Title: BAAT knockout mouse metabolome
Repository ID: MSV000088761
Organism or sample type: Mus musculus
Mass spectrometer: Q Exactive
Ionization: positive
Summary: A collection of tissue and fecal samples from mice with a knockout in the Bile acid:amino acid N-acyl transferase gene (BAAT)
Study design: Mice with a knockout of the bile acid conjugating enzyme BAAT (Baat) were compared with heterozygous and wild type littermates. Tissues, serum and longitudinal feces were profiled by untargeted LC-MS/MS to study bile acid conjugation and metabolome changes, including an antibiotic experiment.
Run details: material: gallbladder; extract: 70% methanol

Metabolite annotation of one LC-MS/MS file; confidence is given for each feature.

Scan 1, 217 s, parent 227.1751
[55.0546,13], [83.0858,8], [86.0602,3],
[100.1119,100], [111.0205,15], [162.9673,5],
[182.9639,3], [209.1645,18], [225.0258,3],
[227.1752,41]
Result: Ion formula C12H23N2O2+; adduct and structure open. (p = 1.00).
Peak formulas, by exact mass: 55.0546: C4H7+ (C8H16N2O2 lost); 83.0858: C6H11+ (C6H12N2O2 lost); 100.1119: C6H14N+ (C6H9NO2 lost); 209.1645: C12H21N2O+ (H2O lost); 227.1752: C12H23N2O2+ (precursor)

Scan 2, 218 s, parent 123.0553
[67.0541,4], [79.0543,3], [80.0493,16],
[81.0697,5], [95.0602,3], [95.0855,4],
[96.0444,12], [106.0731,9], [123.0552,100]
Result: [M+H]+ of C6H6N2O: Nicotinamide, NC(=O)c1cccnc1. Class: Pyridines and derivatives. (p = 0.90).
Possible structures for C6H6N2O [M+H]+ (probability): Nicotinamide, NC(=O)c1cccnc1: 90%; not listed: 10%
Peak formulas, by exact mass: 67.0541: C5H7+ (CN2O lost); 80.0493: C5H6N+ (HNCO lost); 95.0602: C5H7N2+ (CO lost); 96.0444: C5H6NO+ (HCN lost); 123.0552: C6H7N2O+ (precursor)

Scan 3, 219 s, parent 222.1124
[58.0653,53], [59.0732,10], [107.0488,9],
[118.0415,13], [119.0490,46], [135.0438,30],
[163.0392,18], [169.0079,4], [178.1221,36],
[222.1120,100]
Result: Ion formula C12H16NO3+; adduct and structure open. (p = 1.00).
Peak formulas, by exact mass: 58.0653: C3H8N+ (C9H8O3 lost); 107.0488: C7H7O+ (C5H9NO2 lost); 118.0415: C8H6O+•; 119.0490: C8H7O+ (C4H9NO2 lost); 135.0438: C8H7O2+ (C4H9NO lost); 163.0392: C9H7O3+ (C3H9N lost); 178.1221: C11H16NO+ (CO2 lost); 222.1120: C12H16NO3+ (precursor)

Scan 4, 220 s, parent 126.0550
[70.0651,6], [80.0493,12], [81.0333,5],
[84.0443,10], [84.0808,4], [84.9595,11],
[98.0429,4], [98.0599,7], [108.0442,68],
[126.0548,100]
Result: Ion formula C6H8NO2+; adduct and structure open. (p = 1.00).
Peak formulas, by exact mass: 70.0651: C4H8N+ (C2O2 lost); 80.0493: C5H6N+ (CH2O2 lost); 81.0333: C5H5O+ (CH3NO lost); 84.0443: C4H6NO+ (C2H2O lost); 98.0599: C5H8NO+ (CO lost); 108.0442: C6H6NO+ (H2O lost); 126.0548: C6H8NO2+ (precursor)

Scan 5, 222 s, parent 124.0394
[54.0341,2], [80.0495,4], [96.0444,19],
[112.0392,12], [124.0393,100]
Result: Ion formula C6H6NO2+; adduct and structure open. (p = 0.98).
Possible structures for C6H5NO2 [M+H]+ (probability): 5-hydroxypyridine-2-carbaldehyde, O=Cc1ccc(O)cn1: 10%; 3-hydroxypyridine-2-carbaldehyde, O=Cc1ncccc1O: 4%; 4-oxo-1H-pyridine-2-carbaldehyde, O=Cc1cc(=O)cc[nH]1: 4%; [1,3]dioxolo[4,5-b]pyridine, c1cnc2c(c1)OCO2: 4%; not listed: 78%
Peak formulas, by exact mass: 54.0341: C3H4N+ (C3H2O2 lost); 80.0495: C5H6N+ (CO2 lost); 96.0444: C5H6NO+ (CO lost); 124.0393: C6H6NO2+ (precursor)

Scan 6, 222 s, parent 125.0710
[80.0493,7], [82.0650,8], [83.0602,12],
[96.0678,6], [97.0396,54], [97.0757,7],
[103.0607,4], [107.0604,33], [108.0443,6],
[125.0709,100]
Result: Ion formula C6H9N2O+; adduct and structure open. (p = 0.99).
Possible structures for C6H8N2O [M+H]+ (probability): 4-prop-2-enyl-1,3-dihydroimidazol-2-one, C=CCc1c[nH]c(=O)[nH]1: 6%; 4-prop-2-enyl-1,2-dihydropyrazol-3-one, C=CCc1c[nH][nH]c1=O: 5%; not listed: 89%
Peak formulas, by exact mass: 80.0493: C5H6N+ (CH3NO lost); 82.0650: C5H8N+ (HNCO lost); 83.0602: C4H7N2+ (C2H2O lost); 97.0396: C4H5N2O+ (C2H4 lost); 97.0757: C5H9N2+ (CO lost); 107.0604: C6H7N2+ (H2O lost); 108.0443: C6H6NO+ (NH3 lost); 125.0709: C6H9N2O+ (precursor)

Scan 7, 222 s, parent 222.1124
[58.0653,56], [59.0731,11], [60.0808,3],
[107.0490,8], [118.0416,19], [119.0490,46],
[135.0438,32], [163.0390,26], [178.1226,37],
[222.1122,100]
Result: Ion formula C12H16NO3+; adduct and structure open. (p = 1.00).
Peak formulas, by exact mass: 58.0653: C3H8N+ (C9H8O3 lost); 60.0808: C3H10N+ (C9H6O3 lost); 107.0490: C7H7O+ (C5H9NO2 lost); 118.0416: C8H6O+•; 119.0490: C8H7O+ (C4H9NO2 lost); 135.0438: C8H7O2+ (C4H9NO lost); 163.0390: C9H7O3+ (C3H9N lost); 178.1226: C11H16NO+ (CO2 lost); 222.1122: C12H16NO3+ (precursor)

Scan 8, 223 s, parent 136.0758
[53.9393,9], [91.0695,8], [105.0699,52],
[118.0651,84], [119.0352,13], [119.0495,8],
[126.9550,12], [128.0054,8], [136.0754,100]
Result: Ion formula C8H10NO+; adduct and structure open. (p = 1.00).
Peak formulas, by exact mass: 118.0651: C8H8N+ (H2O lost); 119.0495: C8H7O+ (NH3 lost); 136.0754: C8H10NO+ (precursor)

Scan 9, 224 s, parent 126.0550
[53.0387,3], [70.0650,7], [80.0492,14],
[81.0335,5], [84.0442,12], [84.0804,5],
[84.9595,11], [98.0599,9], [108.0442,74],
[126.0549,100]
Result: Ion formula C6H8NO2+; adduct and structure open. (p = 1.00).
Peak formulas, by exact mass: 70.0650: C4H8N+ (C2O2 lost); 80.0492: C5H6N+ (CH2O2 lost); 81.0335: C5H5O+ (CH3NO lost); 84.0442: C4H6NO+ (C2H2O lost); 98.0599: C5H8NO+ (CO lost); 108.0442: C6H6NO+ (H2O lost); 126.0549: C6H8NO2+ (precursor)

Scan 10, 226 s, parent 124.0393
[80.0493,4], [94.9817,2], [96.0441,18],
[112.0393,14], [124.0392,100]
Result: Ion formula C6H6NO2+; adduct and structure open. (p = 0.99).
Peak formulas, by exact mass: 80.0493: C5H6N+ (CO2 lost); 96.0441: C5H6NO+ (CO lost); 124.0392: C6H6NO2+ (precursor)

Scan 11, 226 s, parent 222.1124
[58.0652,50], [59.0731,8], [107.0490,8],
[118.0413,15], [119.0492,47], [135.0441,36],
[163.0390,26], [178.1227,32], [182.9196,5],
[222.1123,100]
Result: Ion formula C12H16NO3+; adduct and structure open. (p = 1.00).
Peak formulas, by exact mass: 58.0652: C3H8N+ (C9H8O3 lost); 107.0490: C7H7O+ (C5H9NO2 lost); 118.0413: C8H6O+•; 119.0492: C8H7O+ (C4H9NO2 lost); 135.0441: C8H7O2+ (C4H9NO lost); 163.0390: C9H7O3+ (C3H9N lost); 178.1227: C11H16NO+ (CO2 lost); 222.1123: C12H16NO3+ (precursor)

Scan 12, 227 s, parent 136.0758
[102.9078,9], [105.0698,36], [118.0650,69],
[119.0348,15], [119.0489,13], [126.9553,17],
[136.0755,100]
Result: Ion formula C8H10NO+; adduct and structure open. (p = 0.99).
Peak formulas, by exact mass: 118.0650: C8H8N+ (H2O lost); 119.0489: C8H7O+ (NH3 lost); 136.0755: C8H10NO+ (precursor)

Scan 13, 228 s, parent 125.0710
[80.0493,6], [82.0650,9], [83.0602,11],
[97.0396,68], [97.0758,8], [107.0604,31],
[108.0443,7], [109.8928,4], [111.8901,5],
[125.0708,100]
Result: Ion formula C6H9N2O+; adduct and structure open. (p = 0.99).
Possible structures for C6H8N2O [M+H]+ (probability): 4-prop-2-enyl-1,3-dihydroimidazol-2-one, C=CCc1c[nH]c(=O)[nH]1: 6%; 4-prop-2-enyl-1,2-dihydropyrazol-3-one, C=CCc1c[nH][nH]c1=O: 5%; not listed: 89%
Peak formulas, by exact mass: 80.0493: C5H6N+ (CH3NO lost); 82.0650: C5H8N+ (HNCO lost); 83.0602: C4H7N2+ (C2H2O lost); 97.0396: C4H5N2O+ (C2H4 lost); 97.0758: C5H9N2+ (CO lost); 107.0604: C6H7N2+ (H2O lost); 108.0443: C6H6NO+ (NH3 lost); 125.0708: C6H9N2O+ (precursor)

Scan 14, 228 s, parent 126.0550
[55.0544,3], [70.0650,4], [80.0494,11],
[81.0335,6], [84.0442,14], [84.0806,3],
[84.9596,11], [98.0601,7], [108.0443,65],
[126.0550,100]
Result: Ion formula C6H8NO2+; adduct and structure open. (p = 1.00).
Peak formulas, by exact mass: 55.0544: C4H7+ (C2HNO2 lost); 70.0650: C4H8N+ (C2O2 lost); 80.0494: C5H6N+ (CH2O2 lost); 81.0335: C5H5O+ (CH3NO lost); 84.0442: C4H6NO+ (C2H2O lost); 98.0601: C5H8NO+ (CO lost); 108.0443: C6H6NO+ (H2O lost); 126.0550: C6H8NO2+ (precursor)

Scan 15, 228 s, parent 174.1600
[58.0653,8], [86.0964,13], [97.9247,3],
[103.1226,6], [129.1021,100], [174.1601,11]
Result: Ion formula C8H20N3O+; adduct and structure open. (p = 1.00).
Possible structures for C8H19N3O [M+H]+ (probability): 1-[3-(dimethylamino)propyl]-3-ethylurea, CCNC(=O)NCCCN(C)C: 20%; not listed: 80%
Peak formulas, by exact mass: 58.0653: C3H8N+ (C5H12N2O lost); 86.0964: C5H12N+ (C3H8N2O lost); 103.1226: C5H15N2+ (C3H5NO lost); 129.1021: C6H13N2O+ (C2H7N lost); 174.1601: C8H20N3O+ (precursor)

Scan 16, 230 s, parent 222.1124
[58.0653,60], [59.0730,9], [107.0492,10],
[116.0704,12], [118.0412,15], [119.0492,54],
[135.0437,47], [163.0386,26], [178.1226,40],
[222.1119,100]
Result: Ion formula C12H16NO3+; adduct and structure open. (p = 1.00).
Peak formulas, by exact mass: 58.0653: C3H8N+ (C9H8O3 lost); 107.0492: C7H7O+ (C5H9NO2 lost); 116.0704: C5H10NO2+ (C7H6O lost); 118.0412: C8H6O+•; 119.0492: C8H7O+ (C4H9NO2 lost); 135.0437: C8H7O2+ (C4H9NO lost); 163.0386: C9H7O3+ (C3H9N lost); 178.1226: C11H16NO+ (CO2 lost); 222.1119: C12H16NO3+ (precursor)

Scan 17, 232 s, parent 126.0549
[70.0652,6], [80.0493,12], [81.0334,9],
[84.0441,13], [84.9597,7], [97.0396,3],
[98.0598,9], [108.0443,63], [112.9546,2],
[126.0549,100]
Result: Ion formula C6H8NO2+; adduct and structure open. (p = 1.00).
Peak formulas, by exact mass: 70.0652: C4H8N+ (C2O2 lost); 80.0493: C5H6N+ (CH2O2 lost); 81.0334: C5H5O+ (CH3NO lost); 84.0441: C4H6NO+ (C2H2O lost); 98.0598: C5H8NO+ (CO lost); 108.0443: C6H6NO+ (H2O lost); 126.0549: C6H8NO2+ (precursor)

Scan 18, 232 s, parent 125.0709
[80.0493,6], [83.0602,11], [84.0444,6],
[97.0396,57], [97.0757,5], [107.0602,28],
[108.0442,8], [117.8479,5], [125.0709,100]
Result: Ion formula C6H9N2O+; adduct and structure open. (p = 0.99).
Possible structures for C6H8N2O [M+H]+ (probability): 4-prop-2-enyl-1,3-dihydroimidazol-2-one, C=CCc1c[nH]c(=O)[nH]1: 6%; 4-prop-2-enyl-1,2-dihydropyrazol-3-one, C=CCc1c[nH][nH]c1=O: 5%; not listed: 89%
Peak formulas, by exact mass: 80.0493: C5H6N+ (CH3NO lost); 83.0602: C4H7N2+ (C2H2O lost); 84.0444: C4H6NO+ (C2H3N lost); 97.0396: C4H5N2O+ (C2H4 lost); 97.0757: C5H9N2+ (CO lost); 107.0602: C6H7N2+ (H2O lost); 108.0442: C6H6NO+ (NH3 lost); 125.0709: C6H9N2O+ (precursor)

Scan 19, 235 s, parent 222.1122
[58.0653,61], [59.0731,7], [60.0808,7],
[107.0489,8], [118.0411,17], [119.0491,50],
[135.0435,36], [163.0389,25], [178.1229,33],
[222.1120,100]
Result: Ion formula C12H16NO3+; adduct and structure open. (p = 1.00).
Peak formulas, by exact mass: 58.0653: C3H8N+ (C9H8O3 lost); 60.0808: C3H10N+ (C9H6O3 lost); 107.0489: C7H7O+ (C5H9NO2 lost); 118.0411: C8H6O+•; 119.0491: C8H7O+ (C4H9NO2 lost); 135.0435: C8H7O2+ (C4H9NO lost); 163.0389: C9H7O3+ (C3H9N lost); 178.1229: C11H16NO+ (CO2 lost); 222.1120: C12H16NO3+ (precursor)

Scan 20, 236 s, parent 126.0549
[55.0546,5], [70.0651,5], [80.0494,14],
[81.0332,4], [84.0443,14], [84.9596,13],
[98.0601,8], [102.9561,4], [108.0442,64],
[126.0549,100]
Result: Ion formula C6H8NO2+; adduct and structure open. (p = 1.00).
Peak formulas, by exact mass: 55.0546: C4H7+ (C2HNO2 lost); 70.0651: C4H8N+ (C2O2 lost); 80.0494: C5H6N+ (CH2O2 lost); 81.0332: C5H5O+ (CH3NO lost); 84.0443: C4H6NO+ (C2H2O lost); 98.0601: C5H8NO+ (CO lost); 108.0442: C6H6NO+ (H2O lost); 126.0549: C6H8NO2+ (precursor)

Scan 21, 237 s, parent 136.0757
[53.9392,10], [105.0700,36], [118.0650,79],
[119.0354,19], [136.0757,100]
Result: Ion formula C8H10NO+; adduct and structure open. (p = 0.97).
Peak formulas, by exact mass: 118.0650: C8H8N+ (H2O lost); 136.0757: C8H10NO+ (precursor)

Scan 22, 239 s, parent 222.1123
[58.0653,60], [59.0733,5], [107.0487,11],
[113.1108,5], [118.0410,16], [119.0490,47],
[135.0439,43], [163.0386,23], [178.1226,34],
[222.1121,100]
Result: Ion formula C12H16NO3+; adduct and structure open. (p = 1.00).
Peak formulas, by exact mass: 58.0653: C3H8N+ (C9H8O3 lost); 107.0487: C7H7O+ (C5H9NO2 lost); 118.0410: C8H6O+•; 119.0490: C8H7O+ (C4H9NO2 lost); 135.0439: C8H7O2+ (C4H9NO lost); 163.0386: C9H7O3+ (C3H9N lost); 178.1226: C11H16NO+ (CO2 lost); 222.1121: C12H16NO3+ (precursor)

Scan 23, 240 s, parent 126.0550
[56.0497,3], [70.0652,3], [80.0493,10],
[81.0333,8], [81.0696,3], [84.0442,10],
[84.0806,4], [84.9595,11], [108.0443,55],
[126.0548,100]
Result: Ion formula C6H8NO2+; adduct and structure open. (p = 1.00).
Peak formulas, by exact mass: 56.0497: C3H6N+ (C3H2O2 lost); 70.0652: C4H8N+ (C2O2 lost); 80.0493: C5H6N+ (CH2O2 lost); 81.0333: C5H5O+ (CH3NO lost); 84.0442: C4H6NO+ (C2H2O lost); 108.0443: C6H6NO+ (H2O lost); 126.0548: C6H8NO2+ (precursor)

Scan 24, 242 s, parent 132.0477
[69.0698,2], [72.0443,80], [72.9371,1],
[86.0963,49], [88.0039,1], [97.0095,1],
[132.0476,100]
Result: Ion formula C5H10NOS+; adduct and structure open. Possibly formed in the source. (p = 0.92).
Peak formulas, by exact mass: 72.0443: C3H6NO+ (C2H4S lost); 132.0476: C5H10NOS+ (precursor)

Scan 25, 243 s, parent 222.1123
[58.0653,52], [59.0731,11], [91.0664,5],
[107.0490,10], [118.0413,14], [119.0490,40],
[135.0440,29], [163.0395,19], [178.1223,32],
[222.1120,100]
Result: Ion formula C12H16NO3+; adduct and structure open. (p = 1.00).
Peak formulas, by exact mass: 58.0653: C3H8N+ (C9H8O3 lost); 107.0490: C7H7O+ (C5H9NO2 lost); 118.0413: C8H6O+•; 119.0490: C8H7O+ (C4H9NO2 lost); 135.0440: C8H7O2+ (C4H9NO lost); 163.0395: C9H7O3+ (C3H9N lost); 178.1223: C11H16NO+ (CO2 lost); 222.1120: C12H16NO3+ (precursor)

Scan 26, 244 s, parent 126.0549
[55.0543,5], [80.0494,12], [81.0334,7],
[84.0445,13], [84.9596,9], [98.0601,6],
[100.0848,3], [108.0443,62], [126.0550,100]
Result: Ion formula C6H8NO2+; adduct and structure open. (p = 1.00).
Peak formulas, by exact mass: 55.0543: C4H7+ (C2HNO2 lost); 80.0494: C5H6N+ (CH2O2 lost); 81.0334: C5H5O+ (CH3NO lost); 84.0445: C4H6NO+ (C2H2O lost); 98.0601: C5H8NO+ (CO lost); 108.0443: C6H6NO+ (H2O lost); 126.0550: C6H8NO2+ (precursor)

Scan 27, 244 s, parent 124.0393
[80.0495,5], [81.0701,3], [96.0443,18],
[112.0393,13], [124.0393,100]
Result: Ion formula C6H6NO2+; adduct and structure open. (p = 0.99).
Peak formulas, by exact mass: 80.0495: C5H6N+ (CO2 lost); 96.0443: C5H6NO+ (CO lost); 124.0393: C6H6NO2+ (precursor)

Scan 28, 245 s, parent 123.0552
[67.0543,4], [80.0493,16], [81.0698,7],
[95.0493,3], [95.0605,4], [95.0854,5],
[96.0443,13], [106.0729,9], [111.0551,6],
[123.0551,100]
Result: [M+H]+ of C6H6N2O: Nicotinamide, NC(=O)c1cccnc1. Class: Pyridines and derivatives. (p = 0.90).
Possible structures for C6H6N2O [M+H]+ (probability): Nicotinamide, NC(=O)c1cccnc1: 90%; not listed: 10%
Peak formulas, by exact mass: 67.0543: C5H7+ (CN2O lost); 80.0493: C5H6N+ (HNCO lost); 95.0605: C5H7N2+ (CO lost); 96.0443: C5H6NO+ (HCN lost); 123.0551: C6H7N2O+ (precursor)

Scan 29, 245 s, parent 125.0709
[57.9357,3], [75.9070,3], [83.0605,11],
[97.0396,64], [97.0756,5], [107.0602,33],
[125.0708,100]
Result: Likely formula C6H8N2O ([M+H]+, ion C6H9N2O+). (p = 0.75).
Peak formulas, by exact mass: 83.0605: C4H7N2+ (C2H2O lost); 97.0396: C4H5N2O+ (C2H4 lost); 97.0756: C5H9N2+ (CO lost); 107.0602: C6H7N2+ (H2O lost); 125.0708: C6H9N2O+ (precursor)

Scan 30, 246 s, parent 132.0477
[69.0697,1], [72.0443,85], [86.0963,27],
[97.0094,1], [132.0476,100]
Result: Ion formula C5H10NOS+; adduct and structure open. Possibly formed in the source. (p = 0.92).
Peak formulas, by exact mass: 72.0443: C3H6NO+ (C2H4S lost); 132.0476: C5H10NOS+ (precursor)
